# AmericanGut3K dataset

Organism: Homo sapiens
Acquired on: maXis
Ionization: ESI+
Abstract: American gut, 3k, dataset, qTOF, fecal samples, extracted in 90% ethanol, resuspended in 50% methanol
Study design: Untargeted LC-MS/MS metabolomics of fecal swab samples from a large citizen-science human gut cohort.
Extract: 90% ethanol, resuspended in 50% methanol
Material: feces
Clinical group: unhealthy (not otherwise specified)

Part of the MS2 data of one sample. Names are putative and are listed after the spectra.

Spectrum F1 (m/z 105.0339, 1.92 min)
77.0383 : 16 <C6H5+ (loss of CO)>
78.0380 : 5
95.0504 : 10
105.0342 : 100 <C7H5O+ (precursor)>
Spectrum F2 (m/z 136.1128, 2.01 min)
91.0535 : 100 <C7H7+ (loss of C2H7N)>
92.0563 : 13
119.0848 : 48 <C9H11+ (loss of NH3)>
120.0974 : 6
136.1110 : 39 <C9H14N+ (precursor)>
Spectrum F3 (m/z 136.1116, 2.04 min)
91.0544 : 58 <C7H7+ (loss of C2H7N)>
119.0851 : 100 <C9H11+ (loss of NH3)>
120.0891 : 8
136.1113 : 33 <C9H14N+ (precursor)>
Spectrum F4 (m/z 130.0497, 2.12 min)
83.0578 : 12
84.0437 : 45 <C4H6NO+ (loss of CH2O2)>
88.9530 : 4
97.0054 : 4
125.0027 : 9
130.0499 : 100 <C5H8NO3+ (precursor)>
Spectrum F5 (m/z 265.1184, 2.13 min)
84.0443 : 12 <C4H6NO+>
91.0542 : 9 <C7H7+ benzyl/tropylium>
129.0656 : 15 <C5H9N2O2+>
130.0497 : 100 <C5H8NO3+>
131.0536 : 5
136.0759 : 14 <C8H10NO+>
147.0762 : 17 <C5H11N2O3+>
247.1077 : 5 <C13H15N2O3+ (loss of H2O)>
248.0900 : 6
265.1182 : 17 <C13H17N2O4+ (precursor)>
Spectrum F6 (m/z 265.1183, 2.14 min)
84.0441 : 10 <C4H6NO+>
91.0537 : 9 <C7H7+ benzyl/tropylium>
129.0654 : 13 <C5H9N2O2+>
130.0496 : 100 <C5H8NO3+>
131.0526 : 7
136.0758 : 13 <C8H10NO+>
147.0762 : 16 <C5H11N2O3+>
247.1064 : 5
248.0926 : 7 <C13H14NO4+ (loss of NH3)>
265.1184 : 18 <C13H17N2O4+ (precursor)>
Spectrum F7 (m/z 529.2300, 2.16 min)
129.0665 : 7 <C5H9N2O2+>
130.0498 : 50 <C5H8NO3+>
147.0782 : 9
248.0919 : 7 <C13H14NO4+>
265.1190 : 100 <C13H17N2O4+>
266.1209 : 13
Spectrum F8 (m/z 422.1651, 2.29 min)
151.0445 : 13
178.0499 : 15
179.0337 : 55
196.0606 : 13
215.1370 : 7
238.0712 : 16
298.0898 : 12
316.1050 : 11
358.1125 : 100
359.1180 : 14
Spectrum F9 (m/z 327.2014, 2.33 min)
89.0593 : 97 <C4H9O2+>
90.0628 : 6
133.0856 : 100 <C6H13O3+>
134.0900 : 7
177.1121 : 45 <C8H17O4+>
178.1172 : 5
221.1385 : 8 <C10H21O5+>
239.1490 : 8 <C10H23O6+ (loss of C4H8O2)>
283.1747 : 8 <C12H27O7+ (loss of C2H4O)>
327.2007 : 98 <C14H31O8+ (precursor)>
Spectrum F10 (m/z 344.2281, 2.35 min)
89.0594 : 32 <C4H9O2+>
133.0858 : 35 <C6H13O3+>
177.1120 : 16 <C8H17O4+>
221.1375 : 5
327.2018 : 100 <C14H31O8+ (loss of NH3)>
328.2048 : 17
344.2274 : 6 <C14H34NO8+ (precursor)>
Spectrum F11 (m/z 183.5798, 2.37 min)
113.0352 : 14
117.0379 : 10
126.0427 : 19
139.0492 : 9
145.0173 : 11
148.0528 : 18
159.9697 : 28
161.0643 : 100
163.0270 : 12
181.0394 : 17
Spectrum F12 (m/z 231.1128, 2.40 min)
130.0655 : 10 <C9H8N+ indolylmethyl (quinolinium)>
143.0734 : 10 <C10H9N+•>
157.0862 : 7
158.0959 : 100 <C11H12N+ (loss of C2H3NO2)>
159.0992 : 16
168.0788 : 12
169.0867 : 10
188.0695 : 23 <C11H10NO2+ (loss of C2H5N)>
214.0855 : 48 <C13H12NO2+ (loss of NH3)>
231.1126 : 77 <C13H15N2O2+ (precursor)>
Spectrum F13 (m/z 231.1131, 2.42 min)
130.0645 : 13 <C9H8N+ indolylmethyl (quinolinium)>
143.0741 : 8
146.0616 : 7
158.0966 : 100 <C11H12N+ (loss of C2H3NO2)>
159.0991 : 14
168.0803 : 14 <C12H10N+ (loss of CH5NO2)>
169.0835 : 6
188.0716 : 25
214.0869 : 50 <C13H12NO2+ (loss of NH3)>
231.1128 : 91 <C13H15N2O2+ (precursor)>
Spectrum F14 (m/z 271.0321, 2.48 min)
92.0492 : 11 <C6H6N+>
108.0439 : 14 <C6H6NO+>
116.0265 : 8
156.0110 : 100 <C6H6NO2S+>
157.0144 : 12
271.0315 : 67 <C9H11N4O2S2+ (precursor)>
Spectrum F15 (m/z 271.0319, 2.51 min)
92.0490 : 13 <C6H6N+>
108.0441 : 15 <C6H6NO+>
116.0273 : 4 <C3H6N3S+>
156.0112 : 100 <C6H6NO2S+>
157.0143 : 8
271.0319 : 51 <C9H11N4O2S2+ (precursor)>
Spectrum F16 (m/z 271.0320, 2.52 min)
92.0490 : 10 <C6H6N+>
108.0445 : 15 <C6H6NO+>
116.0275 : 6 <C3H6N3S+>
156.0110 : 100 <C6H6NO2S+>
157.0142 : 8
271.0316 : 52 <C9H11N4O2S2+ (precursor)>
Spectrum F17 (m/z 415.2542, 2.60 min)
89.0594 : 89 <C4H9O2+>
133.0856 : 100 <C6H13O3+>
134.0887 : 4
177.1118 : 56 <C8H17O4+>
178.1158 : 5
221.1380 : 14 <C10H21O5+>
265.1639 : 5 <C12H25O6+>
327.1994 : 7
371.2265 : 7 <C16H35O9+ (loss of C2H4O)>
415.2542 : 89 <C18H39O10+ (precursor)>
Spectrum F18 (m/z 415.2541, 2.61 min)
89.0593 : 77 <C4H9O2+>
133.0856 : 100 <C6H13O3+>
134.0894 : 5
177.1123 : 54 <C8H17O4+>
178.1157 : 5
221.1382 : 16 <C10H21O5+>
265.1643 : 5 <C12H25O6+>
327.2015 : 7 <C14H31O8+ (loss of C4H8O2)>
371.2281 : 9 <C16H35O9+ (loss of C2H4O)>
415.2541 : 98 <C18H39O10+ (precursor)>
Spectrum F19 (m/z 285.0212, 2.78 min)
92.0492 : 15 <C6H6N+>
108.0449 : 16 <C6H6NO+>
156.0113 : 100 <C6H6NO2S+>
285.0206 : 50 <C10H10ClN4O2S+ (precursor)>
Spectrum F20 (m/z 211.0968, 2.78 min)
83.0884 : 5
123.0452 : 34
148.0511 : 4
149.0584 : 28
165.0913 : 23 <C10H13O2+ (loss of CH2O2)>
188.9955 : 4
193.0860 : 100 <C11H13O3+ (loss of H2O)>
194.0886 : 12
206.0185 : 5
211.0942 : 9 <C11H15O4+ (precursor)>

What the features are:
F1 (105.0339): Composition C7H5O+; not identified further.
F2 (136.1128): Composition C9H14N+; not identified further. Class: Benzene and substituted derivatives.
F3 (136.1116): Composition C9H14N+; not identified further. Class: Benzene and substituted derivatives.
F4 (130.0497): Composition C5H8NO3+; not identified further. May be an in-source fragment. (p = 1.00)
F5 (265.1184): Level 2: Phenylacetylglutamine | C13H16N2O4 | [M+H]+ | NC(=O)CCC(NC(=O)Cc1ccccc1)C(=O)O. (Carboxylic acids and derivatives)
F6 (265.1183): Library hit: Phenylacetylglutamine; C13H16N2O4; [M+H]+; c1cccc(CC(=O)NC(CCC(N)=O)C(=O)O)c1. Class: Organic acids and derivatives / Carboxylic acids and derivatives.
F7 (529.2300): Composition C26H33N4O8+; not identified further. Class: Carboxylic acids and derivatives.
F8 (422.1651): Unassigned.
F9 (327.2014): Composition C14H31O8+; not identified further. Class: Organooxygen compounds.
F10 (344.2281): C14H30O8, seen as [M+NH4]+; assigned to heptaethylene glycol, OCCOCCOCCOCCOCCOCCOCCO. Class: Organooxygen compounds. (p = 0.97).
Structure candidates for C14H30O8 [M+NH4]+, most likely first: heptaethylene glycol, OCCOCCOCCOCCOCCOCCOCCO 0.97; none of these 0.03
F11 (183.5798): Not annotated.
F12 (231.1128): Putatively Tetrahydroharman-3-carboxylic acid (C13H14N2O2, [M+H]+): O=C(O)C1Cc2c([nH]c3ccccc23)C(C)N1. (Harmala alkaloids)
F13 (231.1131): [M+H]+ of Tetrahydroharman-3-carboxylic acid (C13H14N2O2); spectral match. C1(C(=O)O)Cc2c([nH]c3ccccc23)C(C)N1. Class: Harmala alkaloids.
F14 (271.0321): Putatively sulfamethizole (C9H10N4O2S2, [M+H]+): Cc1nnc(NS(=O)(=O)c2ccc(N)cc2)s1. Class: Benzene and substituted derivatives.
F15 (271.0319): Neutral formula C9H10N4O2S2 ([M+H]+); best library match sulfamethizole, SMILES Cc1nnc(NS(=O)(=O)c2ccc(N)cc2)s1. Class: Benzene and substituted derivatives.
F16 (271.0320): C9H10N4O2S2, seen as [M+H]+. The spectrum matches sulfamethizole, c1(S(=O)(=O)Nc2nnc(C)s2)ccc(N)cc1 (MSI level 2). Belongs to Benzene and substituted derivatives.
F17 (415.2542): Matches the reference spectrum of Nonaethylene glycol. Formula C18H38O10, ion [M+H]+, structure OCCOCCOCCOCCOCCOCCOCCOCCOCCO. Compound class: Organic oxygen compounds > Organooxygen compounds.
F18 (415.2541): [M+H]+ of Nonaethylene glycol (C18H38O10); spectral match. OCCOCCOCCOCCOCCOCCOCCOCCOCCO. Belongs to Organic oxygen compounds > Organooxygen compounds.
F19 (285.0212): C10H9ClN4O2S, seen as [M+H]+; assigned to Sulfachloropyridazine, Nc1ccc(S(=O)(=O)Nc2ccc(Cl)nn2)cc1. Class: Benzene and substituted derivatives. (p = 0.91).
Structure candidates for C10H9ClN4O2S [M+H]+, most likely first: Sulfachloropyridazine, Nc1ccc(S(=O)(=O)Nc2ccc(Cl)nn2)cc1 0.91; Sulfaclozine, Nc1ccc(S(=O)(=O)Nc2cncc(Cl)n2)cc1 0.04; none of these 0.05
F20 (211.0968): Composition C11H15O4+; not identified further. Another ion of the same compound would help confirm this. (p = 0.93)
